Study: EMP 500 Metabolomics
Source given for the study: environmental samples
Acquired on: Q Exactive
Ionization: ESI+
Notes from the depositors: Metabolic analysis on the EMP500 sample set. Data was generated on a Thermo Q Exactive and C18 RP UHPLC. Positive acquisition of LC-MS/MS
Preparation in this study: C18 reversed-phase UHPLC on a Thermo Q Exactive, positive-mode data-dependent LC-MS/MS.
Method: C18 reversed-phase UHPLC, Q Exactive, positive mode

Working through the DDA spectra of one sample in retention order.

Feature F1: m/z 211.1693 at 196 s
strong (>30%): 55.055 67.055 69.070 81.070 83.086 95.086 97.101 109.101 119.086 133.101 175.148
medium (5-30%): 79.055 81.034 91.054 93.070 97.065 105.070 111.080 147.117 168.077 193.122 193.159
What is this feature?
Composition C13H23O2+; not identified further.
Fragment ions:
- 55.055 = C4H7+
- 67.055 = C5H7+
- 69.070 = C5H9+
- 79.055 = C6H7+
- 81.034 = C5H5O+
- 81.070 = C6H9+
- 83.086 = C6H11+
- 91.054 = C7H7+
- 93.070 = C7H9+
- 95.086 = C7H11+
- 97.065 = C6H9O+
- 97.101 = C7H13+
- 105.070 = C8H9+
- 109.101 = C8H13+
- 111.080 = C7H11O+
- 133.101 = C10H13+ (loss of C3H10O2)
- 147.117 = C11H15+ (loss of C2H8O2)
- 175.148 = C13H19+ (loss of 2 H2O)
- 193.159 = C13H21O+ (loss of H2O)

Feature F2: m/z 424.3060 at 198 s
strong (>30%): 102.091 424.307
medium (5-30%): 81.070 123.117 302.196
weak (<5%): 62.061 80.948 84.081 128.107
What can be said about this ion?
Composition C24H42NO5+; not identified further.
Fragment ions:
- 81.070 = C6H9+
- 102.091 = C5H12NO+
- 123.117 = C9H15+
- 302.196 = C15H28NO5+
- 424.307 = C24H42NO5+ precursor

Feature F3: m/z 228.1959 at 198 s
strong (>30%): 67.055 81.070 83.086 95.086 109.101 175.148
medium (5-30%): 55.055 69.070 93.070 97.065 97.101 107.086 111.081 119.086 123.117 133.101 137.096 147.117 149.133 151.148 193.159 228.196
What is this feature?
Composition C13H26NO2+; not identified further. Likely class: Fatty Acyls.
Fragment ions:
- 55.055 = C4H7+
- 67.055 = C5H7+
- 69.070 = C5H9+
- 81.070 = C6H9+
- 83.086 = C6H11+
- 93.070 = C7H9+
- 95.086 = C7H11+
- 97.065 = C6H9O+
- 97.101 = C7H13+
- 107.086 = C8H11+
- 109.101 = C8H13+
- 111.081 = C7H11O+
- 119.086 = C9H11+
- 123.117 = C9H15+
- 133.101 = C10H13+ (loss of C3H13NO2)
- 147.117 = C11H15+ (loss of C2H11NO2)
- 149.133 = C11H17+ (loss of C2H9NO2)
- 151.148 = C11H19+ (loss of C2H7NO2)
- 175.148 = C13H19+ (loss of 2 H2O + NH3)
- 193.159 = C13H21O+ (loss of H2O + NH3)
- 228.196 = C13H26NO2+ precursor

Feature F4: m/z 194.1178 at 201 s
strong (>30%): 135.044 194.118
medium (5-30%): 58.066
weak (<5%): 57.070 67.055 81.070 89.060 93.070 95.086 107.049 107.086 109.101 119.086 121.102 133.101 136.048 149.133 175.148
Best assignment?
Composition C11H16NO2+; not identified further.
Possible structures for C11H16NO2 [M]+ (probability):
- (4-carboxyphenyl)methyl-trimethylazanium, C[N+](C)(C)Cc1ccc(C(=O)O)cc1 30%
- other 70%
Fragment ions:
- 58.066 = C3H8N+
- 95.086 = C7H11+ (loss of C4H5NO2)
- 107.049 = C7H7O+ (loss of C4H9NO)
- 109.101 = C8H13+ (loss of C3H3NO2)
- 135.044 = C8H7O2+ (loss of C3H9N)
- 194.118 = C11H16NO2+ precursor

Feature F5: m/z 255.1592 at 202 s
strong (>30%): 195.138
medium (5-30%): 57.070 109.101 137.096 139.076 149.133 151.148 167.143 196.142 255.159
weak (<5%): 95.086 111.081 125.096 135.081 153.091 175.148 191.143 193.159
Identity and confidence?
Composition C14H23O4+; not identified further.
Fragment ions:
- 57.070 = C4H9+
- 95.086 = C7H11+
- 109.101 = C8H13+
- 137.096 = C9H13O+
- 139.076 = C8H11O2+
- 149.133 = C11H17+
- 151.148 = C11H19+
- 167.143 = C11H19O+ (loss of C3H4O3)
- 195.138 = C12H19O2+ (loss of C2H4O2)
- 255.159 = C14H23O4+ precursor

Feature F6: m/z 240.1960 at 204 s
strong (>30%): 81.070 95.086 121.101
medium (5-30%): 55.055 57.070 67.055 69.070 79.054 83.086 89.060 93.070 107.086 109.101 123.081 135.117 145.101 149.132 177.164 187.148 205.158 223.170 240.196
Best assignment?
Composition C14H26NO2+; not identified further.
Fragment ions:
- 55.055 = C4H7+
- 57.070 = C4H9+
- 67.055 = C5H7+
- 69.070 = C5H9+
- 79.054 = C6H7+
- 81.070 = C6H9+
- 83.086 = C6H11+
- 93.070 = C7H9+
- 95.086 = C7H11+
- 107.086 = C8H11+
- 109.101 = C8H13+
- 121.101 = C9H13+
- 123.081 = C8H11O+
- 135.117 = C10H15+
- 145.101 = C11H13+ (loss of C3H13NO2)
- 149.132 = C11H17+ (loss of C3H9NO2)
- 177.164 = C13H21+ (loss of CH5NO2)
- 187.148 = C14H19+ (loss of 2 H2O + NH3)
- 205.158 = C14H21O+ (loss of H2O + NH3)
- 223.170 = C14H23O2+ (loss of NH3)
- 240.196 = C14H26NO2+ precursor

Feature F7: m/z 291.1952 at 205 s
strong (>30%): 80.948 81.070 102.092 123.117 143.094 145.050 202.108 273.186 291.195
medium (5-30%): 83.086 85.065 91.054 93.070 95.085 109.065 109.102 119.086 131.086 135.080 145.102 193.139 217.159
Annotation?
Composition C18H27O3+; not identified further.
Fragment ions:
- 81.070 = C6H9+
- 83.086 = C6H11+
- 85.065 = C5H9O+
- 91.054 = C7H7+
- 93.070 = C7H9+
- 95.085 = C7H11+
- 109.065 = C7H9O+
- 109.102 = C8H13+
- 119.086 = C9H11+
- 123.117 = C9H15+
- 131.086 = C10H11+
- 135.080 = C9H11O+
- 145.102 = C11H13+
- 217.159 = C15H21O+ (loss of C3H6O2)
- 273.186 = C18H25O2+ (loss of H2O)
- 291.195 = C18H27O3+ precursor

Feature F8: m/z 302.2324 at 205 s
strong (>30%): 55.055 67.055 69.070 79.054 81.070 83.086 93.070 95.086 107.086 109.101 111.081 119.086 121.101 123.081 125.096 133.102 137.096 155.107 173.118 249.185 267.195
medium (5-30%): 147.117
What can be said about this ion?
Likely formula C16H28O4 ([M+NH4]+, ion C16H32NO4+).
Fragment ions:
- 55.055 = C4H7+
- 67.055 = C5H7+
- 69.070 = C5H9+
- 79.054 = C6H7+
- 81.070 = C6H9+
- 83.086 = C6H11+
- 93.070 = C7H9+
- 95.086 = C7H11+
- 107.086 = C8H11+
- 109.101 = C8H13+
- 111.081 = C7H11O+
- 119.086 = C9H11+
- 121.101 = C9H13+
- 123.081 = C8H11O+
- 125.096 = C8H13O+
- 133.102 = C10H13+
- 137.096 = C9H13O+
- 147.117 = C11H15+
- 155.107 = C9H15O2+
- 173.118 = C9H17O3+
- 249.185 = C16H25O2+ (loss of 2 H2O + NH3)
- 267.195 = C16H27O3+ (loss of H2O + NH3)

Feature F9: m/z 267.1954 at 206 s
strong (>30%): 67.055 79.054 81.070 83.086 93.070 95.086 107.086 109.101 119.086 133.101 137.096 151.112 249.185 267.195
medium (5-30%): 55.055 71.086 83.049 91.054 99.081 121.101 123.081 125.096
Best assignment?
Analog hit: FA 18:2;O3 | [M+H-2H2O]+ | delta -26.0157 | -C2H2. That gives C16H27O3+. Treat the relationship as a lead only. Co-elutes with F8, which gives this ion as a fragment: possibly formed in the source.
Fragment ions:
- 55.055 = C4H7+
- 67.055 = C5H7+
- 71.086 = C5H11+
- 79.054 = C6H7+
- 81.070 = C6H9+
- 83.049 = C5H7O+
- 83.086 = C6H11+
- 91.054 = C7H7+
- 93.070 = C7H9+
- 95.086 = C7H11+
- 99.081 = C6H11O+
- 107.086 = C8H11+
- 109.101 = C8H13+
- 119.086 = C9H11+
- 121.101 = C9H13+
- 123.081 = C8H11O+
- 125.096 = C8H13O+
- 133.101 = C10H13+
- 137.096 = C9H13O+
- 151.112 = C10H15O+
- 249.185 = C16H25O2+ (loss of H2O)
- 267.195 = C16H27O3+ precursor

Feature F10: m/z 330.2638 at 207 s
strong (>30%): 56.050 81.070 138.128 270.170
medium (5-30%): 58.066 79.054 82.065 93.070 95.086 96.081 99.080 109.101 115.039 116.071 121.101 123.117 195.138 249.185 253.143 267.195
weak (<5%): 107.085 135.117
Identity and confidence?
Composition C18H36NO4+; not identified further.
Fragment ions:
- 79.054 = C6H7+
- 81.070 = C6H9+
- 93.070 = C7H9+
- 95.086 = C7H11+
- 99.080 = C6H11O+
- 107.085 = C8H11+
- 109.101 = C8H13+
- 115.039 = C5H7O3+
- 121.101 = C9H13+
- 123.117 = C9H15+
- 135.117 = C10H15+
- 249.185 = C16H25O2+ (loss of C2H11NO2)
- 267.195 = C16H27O3+ (loss of C2H9NO)

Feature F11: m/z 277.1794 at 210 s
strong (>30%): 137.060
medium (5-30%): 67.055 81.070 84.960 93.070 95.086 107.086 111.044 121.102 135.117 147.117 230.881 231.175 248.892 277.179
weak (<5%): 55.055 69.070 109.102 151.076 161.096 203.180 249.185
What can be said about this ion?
Composition C17H25O3+; not identified further.
Fragment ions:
- 67.055 = C5H7+
- 81.070 = C6H9+
- 93.070 = C7H9+
- 95.086 = C7H11+
- 107.086 = C8H11+
- 109.102 = C8H13+
- 111.044 = C6H7O2+
- 121.102 = C9H13+
- 135.117 = C10H15+
- 137.060 = C8H9O2+
- 147.117 = C11H15+
- 161.096 = C11H13O+
- 203.180 = C15H23+ (loss of C2H2O3)
- 231.175 = C16H23O+ (loss of CH2O2)
- 277.179 = C17H25O3+ precursor

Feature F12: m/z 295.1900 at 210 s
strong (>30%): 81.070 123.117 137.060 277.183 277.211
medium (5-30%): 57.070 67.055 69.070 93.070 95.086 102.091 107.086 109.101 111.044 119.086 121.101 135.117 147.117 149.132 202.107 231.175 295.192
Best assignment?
Composition C17H27O4+; not identified further.
Fragment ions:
- 57.070 = C4H9+
- 67.055 = C5H7+
- 69.070 = C5H9+
- 81.070 = C6H9+
- 93.070 = C7H9+
- 95.086 = C7H11+
- 107.086 = C8H11+
- 109.101 = C8H13+
- 111.044 = C6H7O2+
- 119.086 = C9H11+
- 121.101 = C9H13+
- 123.117 = C9H15+
- 135.117 = C10H15+
- 137.060 = C8H9O2+
- 147.117 = C11H15+
- 149.132 = C11H17+
- 231.175 = C16H23O+ (loss of CH2O2 + H2O)
- 295.192 = C17H27O4+ precursor

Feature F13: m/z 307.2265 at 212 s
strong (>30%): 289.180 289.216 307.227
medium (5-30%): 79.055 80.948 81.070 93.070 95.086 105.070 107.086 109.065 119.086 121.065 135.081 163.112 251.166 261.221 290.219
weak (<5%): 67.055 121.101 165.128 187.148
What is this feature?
Composition C19H31O3+; not identified further.
Fragment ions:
- 67.055 = C5H7+
- 79.055 = C6H7+
- 81.070 = C6H9+
- 93.070 = C7H9+
- 95.086 = C7H11+
- 105.070 = C8H9+
- 107.086 = C8H11+
- 109.065 = C7H9O+
- 119.086 = C9H11+
- 121.065 = C8H9O+
- 121.101 = C9H13+
- 135.081 = C9H11O+
- 163.112 = C11H15O+
- 165.128 = C11H17O+
- 187.148 = C14H19+
- 251.166 = C15H23O3+ (loss of C4H8)
- 261.221 = C18H29O+ (loss of CH2O2)
- 289.216 = C19H29O2+ (loss of H2O)
- 307.227 = C19H31O3+ precursor

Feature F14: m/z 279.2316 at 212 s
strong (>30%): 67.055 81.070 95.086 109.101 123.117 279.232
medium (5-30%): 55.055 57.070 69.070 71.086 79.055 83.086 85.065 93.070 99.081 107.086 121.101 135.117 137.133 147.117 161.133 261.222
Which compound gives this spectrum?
Composition C18H31O2+; not identified further. Likely class: Fatty Acyls.
Fragment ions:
- 55.055 = C4H7+
- 57.070 = C4H9+
- 67.055 = C5H7+
- 69.070 = C5H9+
- 71.086 = C5H11+
- 79.055 = C6H7+
- 81.070 = C6H9+
- 83.086 = C6H11+
- 85.065 = C5H9O+
- 93.070 = C7H9+
- 95.086 = C7H11+
- 99.081 = C6H11O+
- 107.086 = C8H11+
- 109.101 = C8H13+
- 121.101 = C9H13+
- 123.117 = C9H15+
- 135.117 = C10H15+
- 137.133 = C10H17+
- 147.117 = C11H15+
- 161.133 = C12H17+
- 261.222 = C18H29O+ (loss of H2O)
- 279.232 = C18H31O2+ precursor

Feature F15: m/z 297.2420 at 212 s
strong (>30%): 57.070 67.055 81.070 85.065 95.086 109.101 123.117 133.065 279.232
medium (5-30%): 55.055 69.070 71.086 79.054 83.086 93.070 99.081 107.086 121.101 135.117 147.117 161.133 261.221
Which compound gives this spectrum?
Composition C18H33O3+; not identified further.
Fragment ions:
- 55.055 = C4H7+
- 57.070 = C4H9+
- 67.055 = C5H7+
- 69.070 = C5H9+
- 71.086 = C5H11+
- 79.054 = C6H7+
- 81.070 = C6H9+
- 83.086 = C6H11+
- 85.065 = C5H9O+
- 93.070 = C7H9+
- 95.086 = C7H11+
- 99.081 = C6H11O+
- 107.086 = C8H11+
- 109.101 = C8H13+
- 121.101 = C9H13+
- 123.117 = C9H15+
- 133.065 = C9H9O+
- 135.117 = C10H15+
- 147.117 = C11H15+
- 161.133 = C12H17+
- 261.221 = C18H29O+ (loss of 2 H2O)
- 279.232 = C18H31O2+ (loss of H2O)

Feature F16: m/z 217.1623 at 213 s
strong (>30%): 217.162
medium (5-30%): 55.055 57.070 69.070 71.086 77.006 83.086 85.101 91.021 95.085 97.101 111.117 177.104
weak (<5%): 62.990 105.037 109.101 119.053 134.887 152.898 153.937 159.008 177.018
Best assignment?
Likely formula C12H24OS ([M+H]+, ion C12H25OS+).
Possible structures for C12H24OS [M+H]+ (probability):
- CCCCCCCCCCCC=S=O (in silico) 10%
- other 90%
Fragment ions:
- 55.055 = C4H7+
- 57.070 = C4H9+
- 62.990 = CH3OS+
- 69.070 = C5H9+
- 71.086 = C5H11+
- 77.006 = C2H5OS+
- 83.086 = C6H11+
- 85.101 = C6H13+
- 91.021 = C3H7OS+
- 95.085 = C7H11+
- 97.101 = C7H13+
- 105.037 = C4H9OS+
- 109.101 = C8H13+
- 111.117 = C8H15+
- 119.053 = C5H11OS+ (loss of C7H14)
- 217.162 = C12H25OS+ precursor

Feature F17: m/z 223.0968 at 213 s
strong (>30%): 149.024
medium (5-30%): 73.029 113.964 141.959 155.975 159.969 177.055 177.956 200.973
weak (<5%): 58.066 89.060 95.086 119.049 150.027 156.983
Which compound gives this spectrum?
Diethyl phthalate, CCOC(=O)c1ccccc1C(=O)OCC; C12H14O4, [M+H]+. No standard was run. Likely class: Benzene and substituted derivatives.
Possible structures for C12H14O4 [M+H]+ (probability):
- Diethyl phthalate, CCOC(=O)c1ccccc1C(=O)OCC 93%
- other 7%
Fragment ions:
- 73.029 = C3H5O2+
- 149.024 = C8H5O3+ (loss of C4H10O)
- 177.055 = C10H9O3+ (loss of C2H6O)

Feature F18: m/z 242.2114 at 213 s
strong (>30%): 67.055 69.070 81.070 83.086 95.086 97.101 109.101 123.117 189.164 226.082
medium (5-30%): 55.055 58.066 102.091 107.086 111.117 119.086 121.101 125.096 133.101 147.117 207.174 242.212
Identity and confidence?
Composition C14H28NO2+; not identified further.
Fragment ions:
- 55.055 = C4H7+
- 58.066 = C3H8N+
- 67.055 = C5H7+
- 69.070 = C5H9+
- 81.070 = C6H9+
- 83.086 = C6H11+
- 95.086 = C7H11+
- 97.101 = C7H13+
- 102.091 = C5H12NO+
- 107.086 = C8H11+
- 109.101 = C8H13+
- 111.117 = C8H15+
- 119.086 = C9H11+
- 121.101 = C9H13+
- 123.117 = C9H15+
- 125.096 = C8H13O+
- 133.101 = C10H13+
- 147.117 = C11H15+ (loss of C3H13NO2)
- 189.164 = C14H21+ (loss of 2 H2O + NH3)
- 207.174 = C14H23O+ (loss of H2O + NH3)
- 242.212 = C14H28NO2+ precursor

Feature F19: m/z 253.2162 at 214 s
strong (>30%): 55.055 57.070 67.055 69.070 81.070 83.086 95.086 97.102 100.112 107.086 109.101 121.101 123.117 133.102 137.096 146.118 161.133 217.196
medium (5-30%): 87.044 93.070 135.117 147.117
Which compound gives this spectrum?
Composition C16H29O2+; not identified further. Likely class: Fatty Acyls.
Fragment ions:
- 55.055 = C4H7+
- 57.070 = C4H9+
- 67.055 = C5H7+
- 69.070 = C5H9+
- 81.070 = C6H9+
- 83.086 = C6H11+
- 87.044 = C4H7O2+
- 93.070 = C7H9+
- 95.086 = C7H11+
- 97.102 = C7H13+
- 107.086 = C8H11+
- 109.101 = C8H13+
- 121.101 = C9H13+
- 123.117 = C9H15+
- 133.102 = C10H13+
- 135.117 = C10H15+
- 137.096 = C9H13O+
- 217.196 = C16H25+ (loss of 2 H2O)

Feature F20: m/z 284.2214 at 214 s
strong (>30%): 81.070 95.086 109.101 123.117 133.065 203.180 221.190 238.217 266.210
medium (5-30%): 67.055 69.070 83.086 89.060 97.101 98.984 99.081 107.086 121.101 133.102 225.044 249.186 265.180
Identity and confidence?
Composition C16H30NO3+; not identified further.
Fragment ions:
- 67.055 = C5H7+
- 69.070 = C5H9+
- 81.070 = C6H9+
- 83.086 = C6H11+
- 95.086 = C7H11+
- 97.101 = C7H13+
- 99.081 = C6H11O+
- 107.086 = C8H11+
- 109.101 = C8H13+
- 121.101 = C9H13+
- 123.117 = C9H15+
- 133.065 = C9H9O+
- 133.102 = C10H13+
- 203.180 = C15H23+ (loss of CH7NO3)
- 221.190 = C15H25O+ (loss of CH5NO2)
- 238.217 = C15H28NO+ (loss of CH2O2)
- 249.186 = C16H25O2+ (loss of H2O + NH3)
- 266.210 = C16H28NO2+ (loss of H2O)

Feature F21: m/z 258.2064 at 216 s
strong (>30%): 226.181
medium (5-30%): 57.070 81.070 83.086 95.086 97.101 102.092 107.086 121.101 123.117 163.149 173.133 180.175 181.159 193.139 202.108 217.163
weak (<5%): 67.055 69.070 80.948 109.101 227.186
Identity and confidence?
Likely formula C14H27NO3 ([M+H]+, ion C14H28NO3+). Likely class: Fatty Acyls.
Possible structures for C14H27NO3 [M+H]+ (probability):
- COC(=O)CCCCCCCCCCCC(N)=O (in silico) 9%
- 14-amino-14-oxotetradecanoic acid, NC(=O)CCCCCCCCCCCCC(=O)O (in silico) 3%
- other 88%
Fragment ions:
- 57.070 = C4H9+
- 81.070 = C6H9+
- 83.086 = C6H11+
- 95.086 = C7H11+
- 97.101 = C7H13+
- 102.092 = C5H12NO+
- 107.086 = C8H11+
- 121.101 = C9H13+
- 123.117 = C9H15+
- 163.149 = C12H19+ (loss of C2H9NO3)
- 173.133 = C13H17+ (loss of CH11NO3)
- 180.175 = C12H22N+ (loss of C2H6O3)
- 181.159 = C12H21O+ (loss of C2H7NO2)
- 226.181 = C13H24NO2+ (loss of CH4O)

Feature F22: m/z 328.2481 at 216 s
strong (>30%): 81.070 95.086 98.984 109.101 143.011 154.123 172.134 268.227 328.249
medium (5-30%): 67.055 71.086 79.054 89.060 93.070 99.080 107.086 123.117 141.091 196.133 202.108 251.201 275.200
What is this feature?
Composition C18H34NO4+; not identified further.
Fragment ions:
- 67.055 = C5H7+
- 71.086 = C5H11+
- 79.054 = C6H7+
- 81.070 = C6H9+
- 93.070 = C7H9+
- 95.086 = C7H11+
- 99.080 = C6H11O+
- 107.086 = C8H11+
- 109.101 = C8H13+
- 123.117 = C9H15+
- 141.091 = C8H13O2+
- 154.123 = C9H16NO+
- 172.134 = C9H18NO2+
- 196.133 = C11H18NO2+
- 202.108 = C9H16NO4+
- 251.201 = C16H27O2+ (loss of C2H7NO2)
- 268.227 = C16H30NO2+ (loss of C2H4O2)
- 275.200 = C18H27O2+ (loss of 2 H2O + NH3)
- 328.249 = C18H34NO4+ precursor

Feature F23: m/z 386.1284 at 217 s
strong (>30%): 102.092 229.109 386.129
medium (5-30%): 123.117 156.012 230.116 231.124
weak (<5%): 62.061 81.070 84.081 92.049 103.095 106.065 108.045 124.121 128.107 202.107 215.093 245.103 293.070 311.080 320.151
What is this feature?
Likely formula C18H19N5O3S ([M+H]+, ion C18H20N5O3S+).
Possible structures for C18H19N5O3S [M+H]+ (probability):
- Nc1ccc(S(=O)(=O)Nc2nc3ccccc3nc2N2CCOCC2)cc1 41%
- other 59%
Fragment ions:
- 81.070 = C6H9+
- 84.081 = C5H10N+
- 92.049 = C6H6N+
- 102.092 = C5H12NO+
- 106.065 = C7H8N+
- 108.045 = C6H6NO+
- 123.117 = C9H15+
- 156.012 = C6H6NO2S+
- 215.093 = C11H11N4O+
- 229.109 = C12H13N4O+
- 230.116 = C12H14N4O+•
- 231.124 = C12H15N4O+
- 245.103 = C12H13N4O2+
- 293.070 = C12H13N4O3S+ (loss of C6H7N)
- 320.151 = C18H18N5O+ (loss of H2O2S)
- 386.129 = C18H20N5O3S+ precursor

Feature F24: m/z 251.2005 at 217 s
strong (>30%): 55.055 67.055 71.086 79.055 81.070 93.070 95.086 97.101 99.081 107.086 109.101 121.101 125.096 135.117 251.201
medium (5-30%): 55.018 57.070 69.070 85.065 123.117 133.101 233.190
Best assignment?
Composition C16H27O2+; not identified further.
Fragment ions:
- 55.018 = C3H3O+
- 55.055 = C4H7+
- 57.070 = C4H9+
- 67.055 = C5H7+
- 69.070 = C5H9+
- 71.086 = C5H11+
- 79.055 = C6H7+
- 81.070 = C6H9+
- 85.065 = C5H9O+
- 93.070 = C7H9+
- 95.086 = C7H11+
- 97.101 = C7H13+
- 99.081 = C6H11O+
- 107.086 = C8H11+
- 109.101 = C8H13+
- 121.101 = C9H13+
- 123.117 = C9H15+
- 125.096 = C8H13O+
- 133.101 = C10H13+
- 135.117 = C10H15+
- 233.190 = C16H25O+ (loss of H2O)
- 251.201 = C16H27O2+ precursor

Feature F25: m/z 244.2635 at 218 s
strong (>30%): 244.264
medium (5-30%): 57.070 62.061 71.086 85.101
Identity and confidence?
Likely formula C15H33NO ([M+H]+, ion C15H34NO+).
Possible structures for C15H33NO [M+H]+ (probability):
- 2-(tridecan-2-ylamino)ethanol, CCCCCCCCCCCC(C)NCCO 16%
- other 84%
Fragment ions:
- 57.070 = C4H9+
- 62.061 = C2H8NO+
- 71.086 = C5H11+
- 85.101 = C6H13+
- 244.264 = C15H34NO+ precursor
